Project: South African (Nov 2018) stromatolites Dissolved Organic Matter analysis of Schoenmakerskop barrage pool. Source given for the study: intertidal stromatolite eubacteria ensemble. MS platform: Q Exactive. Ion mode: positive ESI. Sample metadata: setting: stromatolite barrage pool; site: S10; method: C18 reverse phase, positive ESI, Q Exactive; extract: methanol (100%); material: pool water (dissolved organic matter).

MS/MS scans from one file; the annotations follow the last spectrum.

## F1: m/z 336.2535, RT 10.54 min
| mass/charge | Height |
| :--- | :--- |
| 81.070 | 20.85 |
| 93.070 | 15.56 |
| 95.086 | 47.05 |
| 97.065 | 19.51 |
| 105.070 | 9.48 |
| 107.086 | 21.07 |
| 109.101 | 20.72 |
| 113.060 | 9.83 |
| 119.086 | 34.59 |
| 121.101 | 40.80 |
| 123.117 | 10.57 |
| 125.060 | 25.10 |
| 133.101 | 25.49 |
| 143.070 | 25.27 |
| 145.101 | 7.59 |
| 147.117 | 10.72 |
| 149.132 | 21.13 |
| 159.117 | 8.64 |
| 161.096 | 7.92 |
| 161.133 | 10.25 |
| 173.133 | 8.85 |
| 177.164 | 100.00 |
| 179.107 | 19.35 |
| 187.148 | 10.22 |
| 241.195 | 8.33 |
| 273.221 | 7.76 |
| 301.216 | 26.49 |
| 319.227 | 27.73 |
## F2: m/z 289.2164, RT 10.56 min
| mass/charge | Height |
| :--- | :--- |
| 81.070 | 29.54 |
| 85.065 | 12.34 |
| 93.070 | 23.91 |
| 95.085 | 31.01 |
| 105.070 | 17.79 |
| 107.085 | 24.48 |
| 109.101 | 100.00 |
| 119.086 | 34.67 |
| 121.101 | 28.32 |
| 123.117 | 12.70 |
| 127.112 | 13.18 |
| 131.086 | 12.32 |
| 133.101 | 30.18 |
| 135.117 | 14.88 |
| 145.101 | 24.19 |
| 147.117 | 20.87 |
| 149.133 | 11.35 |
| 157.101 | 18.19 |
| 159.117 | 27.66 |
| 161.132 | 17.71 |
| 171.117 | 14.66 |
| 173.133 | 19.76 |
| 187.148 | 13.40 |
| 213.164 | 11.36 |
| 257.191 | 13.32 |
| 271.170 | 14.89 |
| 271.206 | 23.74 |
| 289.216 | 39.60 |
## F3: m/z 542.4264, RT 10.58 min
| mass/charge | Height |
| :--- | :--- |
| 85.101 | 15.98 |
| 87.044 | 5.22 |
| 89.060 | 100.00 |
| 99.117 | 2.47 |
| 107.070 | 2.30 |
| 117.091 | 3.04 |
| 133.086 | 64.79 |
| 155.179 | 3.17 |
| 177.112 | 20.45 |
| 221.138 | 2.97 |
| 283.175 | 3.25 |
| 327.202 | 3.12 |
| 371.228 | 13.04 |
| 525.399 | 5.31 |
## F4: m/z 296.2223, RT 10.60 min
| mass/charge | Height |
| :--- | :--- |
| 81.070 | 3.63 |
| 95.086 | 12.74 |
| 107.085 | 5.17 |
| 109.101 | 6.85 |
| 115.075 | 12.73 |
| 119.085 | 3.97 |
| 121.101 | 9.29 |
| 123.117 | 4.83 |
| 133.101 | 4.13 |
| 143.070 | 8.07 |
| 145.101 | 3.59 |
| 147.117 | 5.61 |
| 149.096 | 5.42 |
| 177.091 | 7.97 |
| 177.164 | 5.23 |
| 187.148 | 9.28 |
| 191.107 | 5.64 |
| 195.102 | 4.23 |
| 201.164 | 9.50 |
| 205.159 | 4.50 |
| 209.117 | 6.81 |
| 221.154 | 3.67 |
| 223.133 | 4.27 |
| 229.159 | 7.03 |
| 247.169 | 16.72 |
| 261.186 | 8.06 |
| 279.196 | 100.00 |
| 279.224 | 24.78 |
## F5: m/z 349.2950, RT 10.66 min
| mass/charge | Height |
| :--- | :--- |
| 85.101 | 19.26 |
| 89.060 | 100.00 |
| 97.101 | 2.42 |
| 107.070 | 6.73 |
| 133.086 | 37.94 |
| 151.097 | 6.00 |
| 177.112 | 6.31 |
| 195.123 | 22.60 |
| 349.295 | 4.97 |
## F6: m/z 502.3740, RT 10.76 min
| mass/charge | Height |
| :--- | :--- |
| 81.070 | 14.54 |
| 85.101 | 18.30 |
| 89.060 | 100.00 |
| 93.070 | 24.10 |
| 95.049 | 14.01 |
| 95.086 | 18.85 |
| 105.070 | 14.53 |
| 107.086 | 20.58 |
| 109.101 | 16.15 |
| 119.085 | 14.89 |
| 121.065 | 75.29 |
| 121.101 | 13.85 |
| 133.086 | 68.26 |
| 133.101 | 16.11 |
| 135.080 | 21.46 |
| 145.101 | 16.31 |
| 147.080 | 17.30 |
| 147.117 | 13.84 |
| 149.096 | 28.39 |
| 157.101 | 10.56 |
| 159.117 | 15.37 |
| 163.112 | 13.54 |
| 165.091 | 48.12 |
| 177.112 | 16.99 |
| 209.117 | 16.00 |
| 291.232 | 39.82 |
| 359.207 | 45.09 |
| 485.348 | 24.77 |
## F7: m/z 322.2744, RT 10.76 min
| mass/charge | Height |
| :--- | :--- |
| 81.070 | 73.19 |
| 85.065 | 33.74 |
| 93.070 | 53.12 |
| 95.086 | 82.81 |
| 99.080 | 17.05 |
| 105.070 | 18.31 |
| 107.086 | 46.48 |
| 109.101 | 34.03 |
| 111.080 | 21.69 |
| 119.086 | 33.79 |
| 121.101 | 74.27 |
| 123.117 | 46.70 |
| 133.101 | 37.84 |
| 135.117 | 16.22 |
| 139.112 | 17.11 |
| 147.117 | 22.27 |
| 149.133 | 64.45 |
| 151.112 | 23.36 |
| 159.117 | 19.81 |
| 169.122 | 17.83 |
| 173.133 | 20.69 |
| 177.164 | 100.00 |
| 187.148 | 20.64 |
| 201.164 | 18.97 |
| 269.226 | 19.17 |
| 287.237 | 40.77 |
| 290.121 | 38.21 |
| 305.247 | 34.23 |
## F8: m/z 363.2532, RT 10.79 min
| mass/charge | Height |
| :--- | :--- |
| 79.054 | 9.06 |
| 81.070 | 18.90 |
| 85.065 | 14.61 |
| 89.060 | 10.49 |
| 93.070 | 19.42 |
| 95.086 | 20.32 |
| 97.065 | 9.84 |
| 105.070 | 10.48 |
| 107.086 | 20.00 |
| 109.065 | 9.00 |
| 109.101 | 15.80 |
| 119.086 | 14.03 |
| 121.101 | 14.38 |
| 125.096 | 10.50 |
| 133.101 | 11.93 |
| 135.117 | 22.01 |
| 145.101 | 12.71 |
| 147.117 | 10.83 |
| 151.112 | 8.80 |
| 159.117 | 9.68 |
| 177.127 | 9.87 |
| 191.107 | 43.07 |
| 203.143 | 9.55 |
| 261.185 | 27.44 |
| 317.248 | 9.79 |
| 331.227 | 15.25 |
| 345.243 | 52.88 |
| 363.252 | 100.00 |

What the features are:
F1 (336.2535): The ion is C20H34NO3+. Estimated probability 1.00.
Peaks:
319.227: C20H31O3+ (loss of NH3)
301.216: C20H29O2+ (loss of H2O + NH3)
273.221: C19H29O+ (loss of CH5NO2)
241.195: C18H25+ (loss of C2H9NO3)
187.148: C14H19+
179.107: C11H15O2+
177.164: C13H21+
173.133: C13H17+
161.133: C12H17+
161.096: C11H13O+
159.117: C12H15+
149.132: C11H17+
147.117: C11H15+
145.101: C11H13+
143.070: C7H11O3+
133.101: C10H13+
125.060: C7H9O2+
123.117: C9H15+
119.086: C9H11+
113.060: C6H9O2+
109.101: C8H13+
107.086: C8H11+
105.070: C8H9+
97.065: C6H9O+
95.086: C7H11+
93.070: C7H9+
81.070: C6H9+
F2 (289.2164): The ion is C19H29O2+.
Peaks:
289.216: precursor
271.206: C19H27O+ (loss of H2O)
213.164: C16H21+ (loss of C3H8O2)
187.148: C14H19+
173.133: C13H17+
171.117: C13H15+
161.132: C12H17+
159.117: C12H15+
157.101: C12H13+
149.133: C11H17+
147.117: C11H15+
145.101: C11H13+
135.117: C10H15+
133.101: C10H13+
131.086: C10H11+
127.112: C8H15O+
123.117: C9H15+
119.086: C9H11+
109.101: C8H13+
107.085: C8H11+
105.070: C8H9+
95.085: C7H11+
93.070: C7H9+
85.065: C5H9O+
81.070: C6H9+
F3 (542.4264): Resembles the [M+NH4]+ spectrum of Polidocanol (CCCCCCCCCCCCOCCOCCOCCOCCOCCOCCOCCOCCOCCO, m/z 600.4681); the precursor differs by -C3H6O. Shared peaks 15, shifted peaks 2. So [M+NH4]+ of C27H56O9. The link is tentative.
Peaks:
525.399: C27H57O9+ (loss of NH3)
371.228: C16H35O9+
327.202: C14H31O8+
283.175: C12H27O7+
221.138: C10H21O5+
177.112: C8H17O4+
155.179: C11H23+
133.086: C6H13O3+
117.091: C6H13O2+
107.070: C4H11O3+
99.117: C7H15+
89.060: C4H9O2+
87.044: C4H7O2+
85.101: C6H13+
F4 (296.2223): The ion is C17H30NO3+. Estimated probability 1.00.
Peaks:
279.196: C17H27O3+ (loss of NH3)
261.186: C17H25O2+ (loss of H2O + NH3)
247.169: C16H23O2+ (loss of CH7NO)
229.159: C16H21O+ (loss of CH9NO2)
223.133: C13H19O3+ (loss of C4H11N)
209.117: C12H17O3+ (loss of C5H13N)
205.159: C14H21O+ (loss of C3H9NO2)
201.164: C15H21+ (loss of C2H9NO3)
195.102: C11H15O3+
187.148: C14H19+
177.164: C13H21+
149.096: C10H13O+
147.117: C11H15+
143.070: C7H11O3+
133.101: C10H13+
123.117: C9H15+
115.075: C6H11O2+
109.101: C8H13+
107.085: C8H11+
95.086: C7H11+
F5 (349.2950): C19H41O5+; most likely C19H40O5 as [M+H]+. No structure assigned. Class: Organooxygen compounds. Estimated probability 0.99.
Possible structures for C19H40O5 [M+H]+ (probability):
2-[2-[2-(2-undecoxyethoxy)ethoxy]ethoxy]ethanol, CCCCCCCCCCCOCCOCCOCCOCCO 0.43
2-[2-[2-[2-(3-methyldecoxy)ethoxy]ethoxy]ethoxy]ethanol, CCCCCCCC(C)CCOCCOCCOCCOCCO 0.06
2-[2-[2-[2-(2-methyldecoxy)ethoxy]ethoxy]ethoxy]ethanol, CCCCCCCCC(C)COCCOCCOCCOCCO 0.05
2-[2-[2-[2-(9-methyldecoxy)ethoxy]ethoxy]ethoxy]ethanol, CC(C)CCCCCCCCOCCOCCOCCOCCO 0.04
2-[2-[2-[2-(4-methyldecoxy)ethoxy]ethoxy]ethoxy]ethanol, CCCCCCC(C)CCCOCCOCCOCCOCCO 0.03
something else 0.39
Peaks:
349.295: precursor
195.123: C8H19O5+
151.097: C6H15O4+
107.070: C4H11O3+
85.101: C6H13+
F6 (502.3740): The ion is C27H52NO7+.
Peaks:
485.348: C27H49O7+ (loss of NH3)
359.207: C18H31O7+
209.117: C12H17O3+
165.091: C10H13O2+
163.112: C11H15O+
159.117: C12H15+
157.101: C12H13+
149.096: C10H13O+
147.117: C11H15+
147.080: C10H11O+
145.101: C11H13+
135.080: C9H11O+
133.101: C10H13+
121.065: C8H9O+
119.085: C9H11+
109.101: C8H13+
107.086: C8H11+
105.070: C8H9+
95.086: C7H11+
95.049: C6H7O+
93.070: C7H9+
85.101: C6H13+
81.070: C6H9+
F7 (322.2744): The ion is C20H36NO2+.
Peaks:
305.247: C20H33O2+ (loss of NH3)
287.237: C20H31O+ (loss of H2O + NH3)
269.226: C20H29+ (loss of 2 H2O + NH3)
177.164: C13H21+
173.133: C13H17+
169.122: C10H17O2+
159.117: C12H15+
151.112: C10H15O+
149.133: C11H17+
147.117: C11H15+
139.112: C9H15O+
135.117: C10H15+
133.101: C10H13+
123.117: C9H15+
119.086: C9H11+
111.080: C7H11O+
109.101: C8H13+
107.086: C8H11+
105.070: C8H9+
99.080: C6H11O+
95.086: C7H11+
93.070: C7H9+
85.065: C5H9O+
81.070: C6H9+
F8 (363.2532): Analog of 6-Oxocativic acid (CC1=CC(=O)C2C(C)(C)CCCC2(C)C1CCC(C)CC(=O)O); mass difference +42.0106, +C2H2O. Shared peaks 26, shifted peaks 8. Ion C22H35O4+, neutral C22H34O4. The scaffold is a hypothesis.
Peaks:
363.252: precursor
345.243: C22H33O3+ (loss of H2O)
317.248: C21H33O2+ (loss of CH2O2)
203.143: C14H19O+
191.107: C12H15O2+
177.127: C12H17O+
159.117: C12H15+
151.112: C10H15O+
147.117: C11H15+
145.101: C11H13+
135.117: C10H15+
133.101: C10H13+
125.096: C8H13O+
119.086: C9H11+
109.101: C8H13+
109.065: C7H9O+
107.086: C8H11+
105.070: C8H9+
97.065: C6H9O+
95.086: C7H11+
93.070: C7H9+
81.070: C6H9+
79.054: C6H7+
